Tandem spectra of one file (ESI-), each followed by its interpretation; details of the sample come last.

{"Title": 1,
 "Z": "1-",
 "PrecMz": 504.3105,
 "peaks": {"56.035": 1, "61.988": 3, "78.959": 2, "112.986": 2, "196.038": 2, "214.048": 3, "300.981": 1, "307.265": [100, "C20H35O2-"], "308.269": 7, "504.310": [30, "precursor"]}}
-> Level 3: LPE 20:2 | C25H48NO7P | [M-H]-. Eluted at 334 s. Energy setting: 28.

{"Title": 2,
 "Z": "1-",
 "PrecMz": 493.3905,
 "peaks": {"57.035": [4, "C3H5O-"], "59.014": [3, "C2H3O2-"], "61.988": 8, "73.029": [5, "C3H5O2-"], "212.919": 3, "269.249": [24, "C17H33O2-"], "449.401": [31, "C29H53O3- loss of CO2"], "450.406": 4, "475.381": [6, "C30H51O4- loss of H2O"], "493.392": [100, "precursor"]}}
-> Ion formula C30H53O5-; adduct and structure open. (p = 0.99). Eluted at 347 s. Energy setting: 28.

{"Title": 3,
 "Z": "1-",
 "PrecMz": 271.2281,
 "peaks": {"57.035": 1, "59.014": [100, "C2H3O2-"], "73.029": 1, "87.009": 2, "225.223": 2, "227.130": 1, "271.228": [93, "precursor"]}}
-> Ion formula C16H31O3-; adduct and structure open. (p = 0.98). Eluted at 344 s. Energy setting: 28.

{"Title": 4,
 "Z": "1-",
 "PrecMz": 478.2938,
 "peaks": {"78.959": 2, "140.012": 2, "141.915": 1, "214.048": 3, "281.249": [100, "C18H33O2-"], "281.279": 1, "281.300": 1, "282.252": 6, "300.978": 2, "478.295": [27, "precursor"]}}
-> Level 3: LPE 18:1 | C23H46NO7P | [M-H]-. Eluted at 326 s. Energy setting: 28.

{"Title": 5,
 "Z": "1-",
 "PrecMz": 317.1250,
 "peaks": {"57.035": [59, "C3H5O-"], "59.014": [51, "C2H3O2-"], "87.009": [100, "C3H3O3-"], "97.066": [29, "C6H9O-"], "99.046": [85, "C5H7O2-"], "112.986": 54, "143.071": [51, "C7H11O3-"], "271.120": [93, "C13H19O6- loss of CH2O2"], "300.972": 74, "317.125": [93, "precursor"]}}
-> Ion formula C14H21O8-; adduct and structure open. (p = 0.94). Eluted at 342 s. Energy setting: 28.

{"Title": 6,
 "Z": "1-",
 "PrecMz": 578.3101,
 "peaks": {"61.988": 20, "78.959": [17, "O3P-"], "99.046": [24, "C5H7O2-"], "101.025": [8, "C4H5O3-"], "143.072": [84, "C7H11O3-"], "171.007": [20, "C3H8O6P-"], "196.038": [9, "C5H11NO5P-"], "214.132": 9, "255.233": [100, "C16H31O2-"], "452.279": [39, "C21H43NO7P-"]}}
-> Ion formula C27H49NO10P-; adduct and structure open. Likely class: Glycerophospholipids. (p = 0.97). Eluted at 349 s. Energy setting: 28.

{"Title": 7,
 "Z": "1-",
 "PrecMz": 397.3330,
 "peaks": {"59.014": [2, "C2H3O2-"], "73.029": [2, "C3H5O2-"], "213.780": 3, "300.968": 2, "339.291": [4, "C21H39O3- loss of C3H6O"], "351.328": [30, "C23H43O2- loss of CH2O2"], "352.332": 2, "353.309": 4, "379.323": [3, "C24H43O3- loss of H2O"], "397.334": [100, "precursor"]}}
-> Ion formula C24H45O4-; adduct and structure open. (p = 1.00). Eluted at 331 s. Energy setting: 28.

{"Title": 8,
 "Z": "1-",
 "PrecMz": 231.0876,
 "peaks": {"57.035": [6, "C3H5O-"], "59.014": [10, "C2H3O2-"], "87.009": [20, "C3H3O3-"], "143.072": [24, "C7H11O3- loss of C3H4O3"], "169.087": [6, "C9H13O3- loss of CH2O3"], "175.942": 8, "187.098": [8, "C9H15O4- loss of CO2"], "187.942": 9, "213.077": [15, "C10H13O5- loss of H2O"], "231.087": [100, "precursor"]}}
-> Ion formula C10H15O6-; adduct and structure open. (p = 0.99). Eluted at 348 s. Energy setting: 28.

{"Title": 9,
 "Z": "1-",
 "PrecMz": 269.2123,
 "peaks": {"57.035": [3, "C3H5O-"], "59.014": [3, "C2H3O2-"], "71.049": [5, "C4H7O-"], "87.009": [2, "C3H3O3-"], "167.908": 2, "225.149": [4, "C13H21O3- loss of C3H8"], "225.186": [5, "C14H25O2- loss of C2H4O"], "225.222": [19, "C15H29O- loss of CO2"], "251.203": [4, "C16H27O2- loss of H2O"], "269.212": [100, "precursor"]}}
-> Ion formula C16H29O3-; adduct and structure open. (p = 0.99). Eluted at 328 s. Energy setting: 28.

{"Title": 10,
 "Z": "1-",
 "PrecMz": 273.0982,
 "peaks": {"57.035": [14, "C3H5O-"], "59.014": [66, "C2H3O2-"], "87.009": [94, "C3H3O3-"], "97.066": [17, "C6H9O-"], "99.045": [12, "C5H7O2-"], "125.061": [10, "C7H9O2-"], "169.087": [18, "C9H13O3-"], "185.083": [24, "C9H13O4- loss of C3H4O3"], "213.077": [94, "C10H13O5- loss of C2H4O2"], "273.098": [100, "precursor"]}}
-> Ion formula C12H17O7-; adduct and structure open. (p = 0.99). Eluted at 351 s. Energy setting: 28.

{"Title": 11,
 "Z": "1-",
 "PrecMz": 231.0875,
 "peaks": {"57.035": [7, "C3H5O-"], "59.014": [17, "C2H3O2-"], "87.009": [19, "C3H3O3-"], "143.072": [25, "C7H11O3- loss of C3H4O3"], "169.088": [7, "C9H13O3- loss of CH2O3"], "187.098": [8, "C9H15O4- loss of CO2"], "187.942": 7, "213.077": [18, "C10H13O5- loss of H2O"], "213.754": 11, "231.088": [100, "precursor"]}}
-> Ion formula C10H15O6-; adduct and structure open. (p = 1.00). Eluted at 338 s. Energy setting: 28.

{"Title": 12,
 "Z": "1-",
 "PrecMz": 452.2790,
 "peaks": {"78.959": 4, "140.012": 3, "196.038": [9, "C5H11NO5P-"], "212.905": 2, "214.050": 2, "255.233": [100, "C16H31O2-"], "256.236": 5, "300.957": 1, "452.279": [47, "precursor"]}}
-> Level 3: LPE 16:0 | C21H44NO7P | [M-H]-. Eluted at 331 s. Energy setting: 28.

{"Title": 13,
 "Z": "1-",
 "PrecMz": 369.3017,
 "peaks": {"59.014": [3, "C2H3O2-"], "78.948": 1, "112.987": 2, "212.959": 7, "300.975": 2, "307.302": 4, "351.291": [31, "C22H39O3- loss of H2O"], "365.945": 1, "369.302": [100, "precursor"]}}
-> Ion formula C22H41O4-; adduct and structure open. Likely class: Fatty Acyls. (p = 1.00). Eluted at 335 s. Energy setting: 28.

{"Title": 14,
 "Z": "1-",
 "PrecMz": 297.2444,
 "peaks": {"57.035": [2, "C3H5O-"], "59.014": [7, "C2H3O2-"], "87.009": [3, "C3H3O3-"], "97.066": [2, "C6H9O-"], "209.155": [2, "C13H21O2- loss of C5H12O"], "253.182": [4, "C15H25O3- loss of C3H8"], "253.217": [5, "C16H29O2- loss of C2H4O"], "253.250": 2, "279.232": 3, "297.244": [100, "precursor"]}}
-> Ion formula C18H33O3-; adduct and structure open. (p = 0.97). Eluted at 343 s. Energy setting: 28.

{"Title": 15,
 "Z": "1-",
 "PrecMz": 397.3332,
 "peaks": {"55.019": [4, "C3H3O-"], "57.035": [5, "C3H5O-"], "73.029": [4, "C3H5O2-"], "255.234": [12, "C16H31O2-"], "300.948": 5, "339.293": 9, "351.328": [23, "C23H43O2- loss of CH2O2"], "353.306": [5, "C22H41O3- loss of C2H4O"], "379.326": 5, "397.334": [100, "precursor"]}}
-> Ion formula C24H45O4-; adduct and structure open. (p = 1.00). Eluted at 341 s. Energy setting: 28.

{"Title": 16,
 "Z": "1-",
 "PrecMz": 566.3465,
 "peaks": {"61.988": 2, "78.959": 3, "168.044": 2, "224.070": [10, "C7H15NO5P-"], "242.080": 2, "281.249": [100, "C18H33O2-"], "282.251": 5, "506.326": [62, "C25H49NO7P- loss of C2H4O2"], "507.332": 5, "566.345": [6, "precursor"]}}
-> Lipid: LPC 18:1 (C26H52NO7P, [M+HCOO]-). Double-bond position and branching are not determined. Eluted at 339 s. Energy setting: 28.

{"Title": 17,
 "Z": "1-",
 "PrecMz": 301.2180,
 "peaks": {"57.035": [4, "C3H5O-"], "59.014": [15, "C2H3O2-"], "87.009": 8, "97.066": [3, "C6H9O-"], "128.012": 4, "203.181": [5, "C15H23- loss of C5H6O2"], "241.108": 3, "255.234": 4, "257.227": [22, "C19H29- loss of CO2"], "301.218": [100, "precursor"]}}
-> Ion formula C20H29O2-; adduct and structure open. This ion alone may not settle the call. (p = 0.97). Eluted at 352 s. Energy setting: 28.

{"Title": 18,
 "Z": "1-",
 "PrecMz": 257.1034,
 "peaks": {"57.035": [27, "C3H5O-"], "59.014": [39, "C2H3O2-"], "73.029": [18, "C3H5O2-"], "87.009": [60, "C3H3O3-"], "137.061": [15, "C8H9O2-"], "153.093": [39, "C9H13O2-"], "197.082": [22, "C10H13O4- loss of C2H4O2"], "213.077": [24, "C10H13O5- loss of C2H4O"], "213.113": [24, "C11H17O4- loss of CO2"], "257.103": [100, "precursor"]}}
-> Ion formula C12H17O6-; adduct and structure open. (p = 0.99). Eluted at 348 s. Energy setting: 28.

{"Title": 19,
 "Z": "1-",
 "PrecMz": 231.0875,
 "peaks": {"57.035": [7, "C3H5O-"], "59.014": [18, "C2H3O2-"], "71.013": [7, "C3H3O2-"], "87.009": [15, "C3H3O3-"], "143.072": [20, "C7H11O3- loss of C3H4O3"], "169.087": [8, "C9H13O3- loss of CH2O3"], "187.098": [7, "C9H15O4- loss of CO2"], "213.076": 17, "213.096": 12, "231.088": [100, "precursor"]}}
-> Ion formula C10H15O6-; adduct and structure open. (p = 1.00). Eluted at 329 s. Energy setting: 28.

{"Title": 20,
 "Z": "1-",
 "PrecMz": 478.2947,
 "peaks": {"61.988": 1, "78.959": [4, "O3P-"], "140.012": 3, "196.038": [10, "C5H11NO5P-"], "214.048": 2, "281.249": [100, "C18H33O2-"], "282.253": 6, "478.295": [42, "precursor"]}}
-> Fragments are those of a lysophosphatidylethanolamine. Mass fits LPE 18:1, C23H46NO7P, as [M-H]-. Eluted at 343 s. Energy setting: 28.

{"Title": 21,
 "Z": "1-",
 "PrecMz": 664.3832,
 "peaks": {"59.014": [23, "C2H3O2-"], "61.988": 11, "112.986": 19, "115.040": [100, "C5H7O3-"], "215.064": 9, "255.234": [17, "C16H31O2-"], "281.249": [45, "C18H33O2-"], "604.363": [67, "C30H55NO9P- loss of C2H4O2"], "605.364": 9, "664.378": [12, "precursor"]}}
-> Ion formula C32H59NO11P-; adduct and structure open. (p = 0.94). Eluted at 333 s. Energy setting: 28.

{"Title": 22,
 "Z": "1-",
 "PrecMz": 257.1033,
 "peaks": {"57.035": [40, "C3H5O-"], "59.014": [49, "C2H3O2-"], "87.009": [68, "C3H3O3-"], "137.061": [34, "C8H9O2-"], "153.092": [52, "C9H13O2-"], "197.082": [29, "C10H13O4- loss of C2H4O2"], "214.933": 28, "239.092": [29, "C12H15O5- loss of H2O"], "239.165": 26, "257.103": [100, "precursor"]}}
-> Ion formula C12H17O6-; adduct and structure open. (p = 0.99). Eluted at 336 s. Energy setting: 28.

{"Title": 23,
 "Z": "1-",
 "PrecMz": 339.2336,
 "peaks": {"135.046": [2, "C8H7O2-"], "150.069": 3, "161.061": [43, "C10H9O2-"], "162.065": 1, "175.077": 1, "269.154": 2, "283.171": 1, "309.186": 1, "321.222": [6, "C23H29O- loss of H2O"], "339.233": [100, "precursor"]}}
-> Ion C23H31O2-, likely [M-H]- of C23H32O2; structure open. (p = 0.98). Eluted at 338 s. Energy setting: 28.

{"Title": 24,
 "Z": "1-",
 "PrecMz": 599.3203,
 "peaks": {"61.988": 7, "78.959": [13, "O3P-"], "112.986": 8, "152.996": [70, "C3H6O5P-"], "215.000": 4, "223.002": [11, "C6H8O7P-"], "241.012": [24, "C6H10O8P-"], "283.265": [67, "C18H35O2-"], "315.050": [19, "C9H16O10P-"], "599.321": [100, "precursor"]}}
-> Level 3: LPI 18:0 | C27H53O12P | [M-H]-. Branching and the place of the chain on the backbone are not determined. Eluted at 335 s. Energy setting: 28.

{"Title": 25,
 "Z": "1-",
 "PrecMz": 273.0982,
 "peaks": {"57.035": [26, "C3H5O-"], "59.014": [86, "C2H3O2-"], "87.009": [72, "C3H3O3-"], "97.066": [12, "C6H9O-"], "99.045": [15, "C5H7O2-"], "113.061": [12, "C6H9O2-"], "169.087": [16, "C9H13O3-"], "213.077": [98, "C10H13O5- loss of C2H4O2"], "231.088": [11, "C10H15O6- loss of C2H2O"], "273.098": [100, "precursor"]}}
-> Ion formula C12H17O7-; adduct and structure open. (p = 0.99). Eluted at 336 s. Energy setting: 28.

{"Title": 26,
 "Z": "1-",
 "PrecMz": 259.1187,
 "peaks": {"57.035": [20, "C3H5O-"], "59.014": [44, "C2H3O2-"], "73.029": [13, "C3H5O2-"], "87.009": [78, "C3H3O3-"], "99.045": [22, "C5H7O2-"], "113.061": [7, "C6H9O2-"], "127.040": [10, "C6H7O3-"], "127.077": [7, "C7H11O2-"], "143.071": [7, "C7H11O3-"], "259.118": [100, "precursor"]}}
-> Ion formula C12H19O6-; adduct and structure open. (p = 1.00). Eluted at 330 s. Energy setting: 28.

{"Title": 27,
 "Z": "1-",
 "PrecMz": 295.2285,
 "peaks": {"57.035": [2, "C3H5O-"], "59.014": [6, "C2H3O2-"], "120.905": 3, "163.113": [2, "C11H15O-"], "193.089": 3, "249.221": 3, "251.206": 4, "251.239": [8, "C17H31O- loss of CO2"], "277.217": [8, "C18H29O2- loss of H2O"], "295.229": [100, "precursor"]}}
-> Ion formula C18H31O3-; adduct and structure open. (p = 0.99). Eluted at 333 s. Energy setting: 28.

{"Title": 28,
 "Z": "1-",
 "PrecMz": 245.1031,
 "peaks": {"57.035": [15, "C3H5O-"], "59.014": [32, "C2H3O2-"], "87.009": [100, "C3H3O3-"], "97.067": [11, "C6H9O-"], "143.071": [16, "C7H11O3-"], "183.102": 21, "185.082": [34, "C9H13O4- loss of C2H4O2"], "201.113": [11, "C10H17O4- loss of CO2"], "216.967": 11, "245.102": [96, "precursor"]}}
-> Ion formula C11H17O6-; adduct and structure open. (p = 1.00). Eluted at 329 s. Energy setting: 28.

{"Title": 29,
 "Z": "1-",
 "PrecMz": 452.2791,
 "peaks": {"78.959": 3, "140.012": 3, "196.038": [9, "C5H11NO5P-"], "212.858": 2, "255.233": [100, "C16H31O2-"], "256.236": 6, "395.316": 3, "407.354": 2, "408.357": 6, "452.280": [42, "precursor"]}}
-> Level 3: LPE 16:0 | C21H44NO7P | [M-H]-. Eluted at 339 s. Energy setting: 28.

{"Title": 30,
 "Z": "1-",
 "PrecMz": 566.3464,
 "peaks": {"78.959": 3, "152.996": 2, "168.043": 2, "224.070": [9, "C7H15NO5P-"], "242.080": 2, "281.249": [100, "C18H33O2-"], "282.253": 6, "506.326": [65, "C25H49NO7P- loss of C2H4O2"], "507.329": 6, "566.345": [7, "precursor"]}}
-> LPC 18:1, C26H52NO7P, [M+HCOO]-; lysophosphatidylcholine by its class-specific fragments. Eluted at 331 s. Energy setting: 28.

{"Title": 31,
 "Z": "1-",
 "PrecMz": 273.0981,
 "peaks": {"57.035": [22, "C3H5O-"], "59.014": [79, "C2H3O2-"], "87.009": [76, "C3H3O3-"], "97.066": [13, "C6H9O-"], "99.045": [12, "C5H7O2-"], "113.061": [13, "C6H9O2-"], "169.087": [17, "C9H13O3-"], "185.082": [16, "C9H13O4- loss of C3H4O3"], "213.077": [100, "C10H13O5- loss of C2H4O2"], "273.098": [99, "precursor"]}}
-> Ion formula C12H17O7-; adduct and structure open. (p = 0.99). Eluted at 327 s. Energy setting: 28.

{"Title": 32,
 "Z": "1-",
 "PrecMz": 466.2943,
 "peaks": {"61.988": 2, "78.959": [8, "O3P-"], "140.012": 3, "168.044": 3, "196.038": [9, "C5H11NO5P-"], "269.249": [100, "C17H33O2-"], "270.252": 7, "377.248": 3, "409.332": 2, "466.287": 41}}
-> Level 3: LPE 17:0 | C22H46NO7P | [M-H]-. Eluted at 348 s. Energy setting: 28.

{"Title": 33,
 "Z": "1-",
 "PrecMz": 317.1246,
 "peaks": {"57.035": [28, "C3H5O-"], "59.014": [44, "C2H3O2-"], "73.029": [21, "C3H5O2-"], "87.009": [100, "C3H3O3-"], "97.066": [27, "C6H9O-"], "99.046": [73, "C5H7O2-"], "131.035": [21, "C5H7O4-"], "143.071": [38, "C7H11O3-"], "271.119": [70, "C13H19O6- loss of CH2O2"], "317.125": [81, "precursor"]}}
-> Ion formula C14H21O8-; adduct and structure open. (p = 0.94). Eluted at 351 s. Energy setting: 28.

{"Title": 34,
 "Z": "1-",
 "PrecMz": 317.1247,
 "peaks": {"57.035": [69, "C3H5O-"], "59.014": [54, "C2H3O2-"], "87.009": [77, "C3H3O3-"], "97.066": [52, "C6H9O-"], "99.045": [55, "C5H7O2-"], "143.071": [44, "C7H11O3-"], "253.108": [24, "C13H17O5- loss of CH2O2 + H2O"], "271.119": [100, "C13H19O6- loss of CH2O2"], "300.965": 24, "317.124": [81, "precursor"]}}
-> Ion formula C14H21O8-; adduct and structure open. (p = 0.94). Eluted at 333 s. Energy setting: 28.

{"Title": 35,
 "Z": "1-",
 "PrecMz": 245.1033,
 "peaks": {"57.035": [9, "C3H5O-"], "59.014": [34, "C2H3O2-"], "87.009": [97, "C3H3O3-"], "97.066": [14, "C6H9O-"], "143.071": [13, "C7H11O3-"], "183.102": [16, "C10H15O3- loss of CH2O3"], "185.083": [28, "C9H13O4- loss of C2H4O2"], "187.098": [10, "C9H15O4- loss of C2H2O2"], "201.113": [12, "C10H17O4- loss of CO2"], "245.103": [100, "precursor"]}}
-> Ion formula C11H17O6-; adduct and structure open. (p = 1.00). Eluted at 339 s. Energy setting: 28.

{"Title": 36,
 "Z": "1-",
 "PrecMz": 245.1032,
 "peaks": {"57.035": [7, "C3H5O-"], "59.014": [29, "C2H3O2-"], "87.009": [100, "C3H3O3-"], "97.066": [9, "C6H9O-"], "99.046": [5, "C5H7O2-"], "143.072": [12, "C7H11O3-"], "183.103": [21, "C10H15O3- loss of CH2O3"], "185.082": [37, "C9H13O4- loss of C2H4O2"], "201.113": [14, "C10H17O4- loss of CO2"], "245.103": [90, "precursor"]}}
-> Ion formula C11H17O6-; adduct and structure open. (p = 1.00). Eluted at 347 s. Energy setting: 28.

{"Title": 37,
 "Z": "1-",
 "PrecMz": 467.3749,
 "peaks": {"59.014": [4, "C2H3O2-"], "73.029": [5, "C3H5O2-"], "87.009": [4, "C3H3O3-"], "213.159": 5, "300.950": 3, "405.375": [28, "C27H49O2- loss of CH2O3"], "406.379": 3, "449.365": [26, "C28H49O4- loss of H2O"], "450.371": [4, "C28H50O4-•"], "467.377": [100, "precursor"]}}
-> Ion formula C28H51O5-; adduct and structure open. (p = 1.00). Eluted at 338 s. Energy setting: 28.

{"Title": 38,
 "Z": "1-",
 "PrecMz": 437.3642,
 "peaks": {"57.035": [2, "C3H5O-"], "59.014": [2, "C2H3O2-"], "61.988": 2, "73.029": [29, "C3H5O2-"], "152.996": 4, "300.958": 6, "351.328": [4, "C23H43O2- loss of C4H6O2"], "393.334": 3, "419.356": 2, "437.366": [100, "precursor"]}}
-> Ion formula C27H49O4-; adduct and structure open. (p = 0.99). Eluted at 339 s. Energy setting: 28.

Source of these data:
Sample origin: Mus musculus
Mass spectrometer: Thermo Q Exactive HF hybrid Orbitrap
Run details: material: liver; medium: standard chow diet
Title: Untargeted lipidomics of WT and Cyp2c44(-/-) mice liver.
